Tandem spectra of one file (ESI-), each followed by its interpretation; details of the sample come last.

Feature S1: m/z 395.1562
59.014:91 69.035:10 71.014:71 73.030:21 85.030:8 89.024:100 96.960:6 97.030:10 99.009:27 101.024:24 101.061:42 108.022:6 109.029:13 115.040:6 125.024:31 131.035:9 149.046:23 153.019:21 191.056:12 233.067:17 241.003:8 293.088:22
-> Fragments: 89.024 C3H5O3-, 59.014 C2H3O2-. Level 3: related to the [M-H]- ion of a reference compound, CC(C)=CCc1cc(OC2OC(COC3OCC(O)(CO)C3O)C(O)C(O)C2O)ccc1O, with -C6H4 (-76.0313 Da). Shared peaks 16, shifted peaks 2. Likely C16H28O11, observed as [M-H]-. The scaffold is a hypothesis. Energy setting: 27.5.

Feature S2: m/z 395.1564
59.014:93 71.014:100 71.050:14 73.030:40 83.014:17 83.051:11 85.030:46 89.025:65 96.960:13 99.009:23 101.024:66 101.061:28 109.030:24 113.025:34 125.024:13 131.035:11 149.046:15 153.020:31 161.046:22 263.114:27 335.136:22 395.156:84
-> Assigned ions: 71.014 C3H3O2-, 59.014 C2H3O2-. Composition C16H27O11-; not identified further. Energy setting: 27.5.

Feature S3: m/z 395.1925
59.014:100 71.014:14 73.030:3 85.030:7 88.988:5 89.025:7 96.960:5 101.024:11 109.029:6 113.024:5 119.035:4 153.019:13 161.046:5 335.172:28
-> Assigned ions: 335.172 C15H27O8-, 71.014 C3H3O2-, 59.014 C2H3O2-. Level 3: related to the [M+HCOO]- ion of a known compound, C=CC(CO)C(CCO)CCOC1OC(CO)C(O)C(O)C1O, with +CH2 (+14.0157 Da). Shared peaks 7, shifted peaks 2. That gives C16H30O8 ([M+HCOO]-). Likely change: one more CH2 (methylated form or homolog). The formula is firmer than the structure. Energy setting: 27.5.

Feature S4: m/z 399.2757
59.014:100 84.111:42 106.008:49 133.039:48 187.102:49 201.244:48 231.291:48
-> No confident match or formula. Energy setting: 27.5.

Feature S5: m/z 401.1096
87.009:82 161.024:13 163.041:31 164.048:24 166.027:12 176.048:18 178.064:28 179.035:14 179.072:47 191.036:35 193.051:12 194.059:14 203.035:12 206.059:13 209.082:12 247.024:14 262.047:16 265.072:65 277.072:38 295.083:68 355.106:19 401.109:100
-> Composition C17H21O11-; not identified further. Energy setting: 27.5.

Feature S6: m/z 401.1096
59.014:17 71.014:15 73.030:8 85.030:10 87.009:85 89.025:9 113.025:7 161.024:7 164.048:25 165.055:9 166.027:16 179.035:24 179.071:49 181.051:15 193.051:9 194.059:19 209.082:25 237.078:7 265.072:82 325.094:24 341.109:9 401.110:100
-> Peaks explained: 265.072 C13H13O6-, 87.009 C3H3O3-. Composition C17H21O11-; not identified further. Energy setting: 27.5.

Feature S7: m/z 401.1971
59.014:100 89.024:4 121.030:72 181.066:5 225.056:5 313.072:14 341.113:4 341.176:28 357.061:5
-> Peaks explained: 121.030 C7H5O2-, 59.014 C2H3O2-. Composition C23H29O6-; not identified further. Likely class: Steroids and steroid derivatives. Energy setting: 27.5.

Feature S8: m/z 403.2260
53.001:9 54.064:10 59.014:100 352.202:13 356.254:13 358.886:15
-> Not annotated. Energy setting: 27.5.

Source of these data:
Species named by the depositors: Crataegus pinnatifida
Acquired on: Q Exactive
Data set: Reference metabolome of Crataegus pinnatifida, several tissues, redundant spectra removed
